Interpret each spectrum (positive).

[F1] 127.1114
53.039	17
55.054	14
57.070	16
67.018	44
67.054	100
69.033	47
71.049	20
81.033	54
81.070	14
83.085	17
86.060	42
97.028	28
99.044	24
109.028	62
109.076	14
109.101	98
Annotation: Composition C8H15O+; not identified further. Eluted at 10.4 min.
Peak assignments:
53.039 C4H5+
55.054 C4H7+
57.070 C4H9+
67.054 C5H7+
69.033 C4H5O+
71.049 C4H7O+
81.070 C6H9+
83.085 C6H11+
109.101 C8H13+

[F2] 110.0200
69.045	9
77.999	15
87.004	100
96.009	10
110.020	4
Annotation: Not annotated. Eluted at 11.6 min.

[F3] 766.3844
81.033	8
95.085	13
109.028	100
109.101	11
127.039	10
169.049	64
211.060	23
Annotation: Likely formula C35H56O17 ([M+NH4]+, ion C35H60NO17+). Eluted at 10.9 min.
Peak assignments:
81.033 C5H5O+
95.085 C7H11+
109.028 C6H5O2+
109.101 C8H13+
127.039 C6H7O3+
169.049 C8H9O4+
211.060 C10H11O5+

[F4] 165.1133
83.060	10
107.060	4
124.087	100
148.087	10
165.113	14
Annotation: Composition C8H13N4+; not identified further. Eluted at 12.1 min.
Peak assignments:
83.060 C4H7N2+
107.060 C6H7N2+
124.087 C6H10N3+
148.087 C8H10N3+
165.113 C8H13N4+ precursor

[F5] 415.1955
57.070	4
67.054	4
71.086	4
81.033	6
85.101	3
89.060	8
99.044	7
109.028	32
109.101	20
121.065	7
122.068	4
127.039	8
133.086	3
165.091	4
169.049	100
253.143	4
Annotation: Composition C20H31O9+; not identified further. Eluted at 11.1 min.
Peak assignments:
67.054 C5H7+
71.086 C5H11+
81.033 C5H5O+
89.060 C4H9O2+
99.044 C5H7O2+
109.028 C6H5O2+
109.101 C8H13+
121.065 C8H9O+
127.039 C6H7O3+
169.049 C8H9O4+
253.143 C14H21O4+

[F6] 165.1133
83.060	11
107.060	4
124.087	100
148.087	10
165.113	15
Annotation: Composition C8H13N4+; not identified further. Eluted at 12.5 min.
Peak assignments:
83.060 C4H7N2+
124.087 C6H10N3+
148.087 C8H10N3+
165.113 C8H13N4+ precursor

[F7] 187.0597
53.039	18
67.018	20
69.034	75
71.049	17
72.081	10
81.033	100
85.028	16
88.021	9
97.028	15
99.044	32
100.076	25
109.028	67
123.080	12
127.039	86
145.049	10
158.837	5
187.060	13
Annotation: Composition C8H11O5+; not identified further. Eluted at 10.4 min.
Peak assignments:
53.039 C4H5+
67.018 C4H3O+
69.034 C4H5O+
71.049 C4H7O+
81.033 C5H5O+
85.028 C4H5O2+
97.028 C5H5O2+
99.044 C5H7O2+
109.028 C6H5O2+
127.039 C6H7O3+
145.049 C6H9O4+
187.060 C8H11O5+ precursor
Chance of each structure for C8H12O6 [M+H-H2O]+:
CC(=O)OC1C(O)C2COC(O2)C1O (0.24)
CC(=O)OC1C2OCC(O2)C(O)C1O (0.23)
something else (0.53)

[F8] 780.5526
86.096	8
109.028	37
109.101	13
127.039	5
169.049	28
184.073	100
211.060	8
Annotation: Likely formula C44H78NO8P ([M+H]+, ion C44H79NO8P+). Class: Glycerophospholipids. Eluted at 11.1 min.
Peak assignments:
86.096 C5H12N+
109.028 C6H5O2+
109.101 C8H13+
127.039 C6H7O3+
169.049 C8H9O4+
184.073 C5H15NO4P+
211.060 C10H11O5+

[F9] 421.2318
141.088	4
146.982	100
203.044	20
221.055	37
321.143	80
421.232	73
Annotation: Likely formula C18H39O7P ([M+Na]+, ion C18H39NaO7P+). Class: Organic phosphoric acids and derivatives. Eluted at 10.8 min.
Peak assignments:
141.088 C6H14NaO2+
146.982 C2H5NaO4P+
203.044 C6H13NaO4P+
221.055 C6H15NaO5P+
321.143 C12H27NaO6P+
421.232 C18H39NaO7P+ precursor
Chance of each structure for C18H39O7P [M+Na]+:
Tri(butoxyethyl)phosphate, CCCCOCCOP(=O)(OCCOCCCC)OCCOCCCC (0.17)
something else (0.83)

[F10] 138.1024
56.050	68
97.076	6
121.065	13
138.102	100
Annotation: Composition C7H12N3+; not identified further. Eluted at 11.2 min.
Peak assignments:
56.050 C3H6N+
97.076 C5H9N2+
138.102 C7H12N3+ precursor
Chance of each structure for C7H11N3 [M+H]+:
2-ethyl-4,6-dimethyl-1,3,5-triazine, CCc1nc(C)nc(C)n1 (0.10)
something else (0.90)

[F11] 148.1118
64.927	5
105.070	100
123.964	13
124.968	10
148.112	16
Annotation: Composition C10H14N+; not identified further. Eluted at 11.2 min.
Peak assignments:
105.070 C8H9+
148.112 C10H14N+ precursor

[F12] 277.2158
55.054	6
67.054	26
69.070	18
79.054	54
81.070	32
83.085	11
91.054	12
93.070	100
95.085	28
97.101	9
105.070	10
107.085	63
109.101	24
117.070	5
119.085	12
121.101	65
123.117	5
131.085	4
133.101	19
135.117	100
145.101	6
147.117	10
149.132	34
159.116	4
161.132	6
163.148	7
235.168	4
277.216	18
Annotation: Composition C18H29O2+; not identified further. Eluted at 10.5 min.
Peak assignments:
55.054 C4H7+
67.054 C5H7+
69.070 C5H9+
79.054 C6H7+
81.070 C6H9+
83.085 C6H11+
91.054 C7H7+
93.070 C7H9+
95.085 C7H11+
97.101 C7H13+
105.070 C8H9+
107.085 C8H11+
109.101 C8H13+
117.070 C9H9+
119.085 C9H11+
121.101 C9H13+
123.117 C9H15+
131.085 C10H11+
133.101 C10H13+
135.117 C10H15+
145.101 C11H13+
147.117 C11H15+
149.132 C11H17+
159.116 C12H15+
161.132 C12H17+
163.148 C12H19+
235.168 C15H23O2+
277.216 C18H29O2+ precursor

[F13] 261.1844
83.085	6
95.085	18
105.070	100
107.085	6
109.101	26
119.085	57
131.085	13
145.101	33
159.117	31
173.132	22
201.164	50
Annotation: Composition C17H25O2+; not identified further. Class: Prenol lipids. Eluted at 10.6 min.
Peak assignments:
83.085 C6H11+
95.085 C7H11+
105.070 C8H9+
107.085 C8H11+
109.101 C8H13+
119.085 C9H11+
131.085 C10H11+
145.101 C11H13+
159.117 C12H15+
173.132 C13H17+
201.164 C15H21+

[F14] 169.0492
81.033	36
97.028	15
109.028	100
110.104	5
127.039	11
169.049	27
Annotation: Composition C8H9O4+; not identified further. Eluted at 10.4 min.
Peak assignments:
81.033 C5H5O+
97.028 C5H5O2+
109.028 C6H5O2+
127.039 C6H7O3+
169.049 C8H9O4+ precursor

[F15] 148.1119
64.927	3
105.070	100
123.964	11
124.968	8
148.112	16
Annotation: Composition C10H14N+; not identified further. Eluted at 13.0 min.
Peak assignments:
105.070 C8H9+
148.112 C10H14N+ precursor

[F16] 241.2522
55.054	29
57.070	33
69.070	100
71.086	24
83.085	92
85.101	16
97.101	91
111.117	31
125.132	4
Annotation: Composition C16H33O+; not identified further. Eluted at 11.0 min.
Peak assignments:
55.054 C4H7+
57.070 C4H9+
69.070 C5H9+
71.086 C5H11+
83.085 C6H11+
85.101 C6H13+
97.101 C7H13+
111.117 C8H15+
125.132 C9H17+

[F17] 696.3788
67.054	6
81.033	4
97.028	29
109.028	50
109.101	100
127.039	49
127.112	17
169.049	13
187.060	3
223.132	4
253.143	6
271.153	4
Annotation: Likely formula C32H54O15 ([M+NH4]+, ion C32H58NO15+). Class: Saccharolipids. Eluted at 10.6 min.
Peak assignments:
67.054 C5H7+
81.033 C5H5O+
97.028 C5H5O2+
109.028 C6H5O2+
109.101 C8H13+
127.039 C6H7O3+
127.112 C8H15O+
169.049 C8H9O4+
223.132 C13H19O3+
253.143 C14H21O4+
Chance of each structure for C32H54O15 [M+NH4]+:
CCC(C)CCCC(=O)OC1C(COC(C)=O)OC(OCC2(O)OC(CO)C(OC(C)=O)C2OC(=O)CCCC(C)CC)C(O)C1O (0.08)
CC(=O)OCC1OC(OCC2(O)OC(CO)C(OC(C)=O)C2OC(=O)CCCCC(C)C)C(O)C(O)C1OC(=O)CCCCC(C)C (0.05)
something else (0.87)

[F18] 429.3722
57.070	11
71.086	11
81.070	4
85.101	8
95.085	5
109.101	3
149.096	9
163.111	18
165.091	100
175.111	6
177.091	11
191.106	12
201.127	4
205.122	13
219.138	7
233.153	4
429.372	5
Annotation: Composition C29H49O2+; not identified further. Class: Prenol lipids. Eluted at 10.9 min.
Peak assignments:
57.070 C4H9+
71.086 C5H11+
85.101 C6H13+
95.085 C7H11+
149.096 C10H13O+
163.111 C11H15O+
165.091 C10H13O2+
175.111 C12H15O+
177.091 C11H13O2+
191.106 C12H15O2+
205.122 C13H17O2+
219.138 C14H19O2+
429.372 C29H49O2+ precursor

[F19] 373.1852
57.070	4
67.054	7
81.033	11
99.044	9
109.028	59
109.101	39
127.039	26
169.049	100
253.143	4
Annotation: Composition C18H29O8+; not identified further. Eluted at 10.7 min.
Peak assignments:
57.070 C4H9+
67.054 C5H7+
81.033 C5H5O+
99.044 C5H7O2+
109.028 C6H5O2+
109.101 C8H13+
127.039 C6H7O3+
169.049 C8H9O4+
253.143 C14H21O4+

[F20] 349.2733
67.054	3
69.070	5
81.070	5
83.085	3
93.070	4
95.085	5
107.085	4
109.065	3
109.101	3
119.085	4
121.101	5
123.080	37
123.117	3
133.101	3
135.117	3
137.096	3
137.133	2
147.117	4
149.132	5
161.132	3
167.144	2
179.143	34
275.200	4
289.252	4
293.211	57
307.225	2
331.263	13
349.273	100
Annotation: Composition C22H37O3+; not identified further. Eluted at 11.7 min.
Peak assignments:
67.054 C5H7+
69.070 C5H9+
81.070 C6H9+
83.085 C6H11+
93.070 C7H9+
95.085 C7H11+
107.085 C8H11+
109.065 C7H9O+
109.101 C8H13+
119.085 C9H11+
121.101 C9H13+
123.080 C8H11O+
123.117 C9H15+
133.101 C10H13+
135.117 C10H15+
137.096 C9H13O+
147.117 C11H15+
149.132 C11H17+
161.132 C12H17+
167.144 C11H19O+
179.143 C12H19O+
275.200 C18H27O2+
289.252 C20H33O+
293.211 C18H29O3+
331.263 C22H35O2+
349.273 C22H37O3+ precursor

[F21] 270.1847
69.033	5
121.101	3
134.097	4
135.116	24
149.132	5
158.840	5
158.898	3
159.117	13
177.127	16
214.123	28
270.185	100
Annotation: Likely formula C18H23NO ([M+H]+, ion C18H24NO+). Eluted at 10.7 min.
Peak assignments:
69.033 C4H5O+
121.101 C9H13+
134.097 C9H12N+
135.116 C10H15+
149.132 C11H17+
159.117 C12H15+
177.127 C12H17O+
214.123 C14H16NO+
270.185 C18H24NO+ precursor

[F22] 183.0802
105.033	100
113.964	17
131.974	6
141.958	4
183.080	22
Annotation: [M+H]+ of C13H10O: Benzophenone, O=C(c1ccccc1)c1ccccc1. Eluted at 10.2 min.
Peak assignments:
105.033 C7H5O+ benzoyl
183.080 C13H11O+ precursor
Chance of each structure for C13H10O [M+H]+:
Benzophenone, O=C(c1ccccc1)c1ccccc1 (0.94)
something else (0.06)

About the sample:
Source: Nicotiana benthamiana
Acquired on: Q Exactive
Sample metadata: genotype: transient expression of PmSPS1, KOMT1 and CYP719A26
Dataset: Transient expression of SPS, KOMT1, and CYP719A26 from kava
Keywords: PmCYP719A26, kava
Accession: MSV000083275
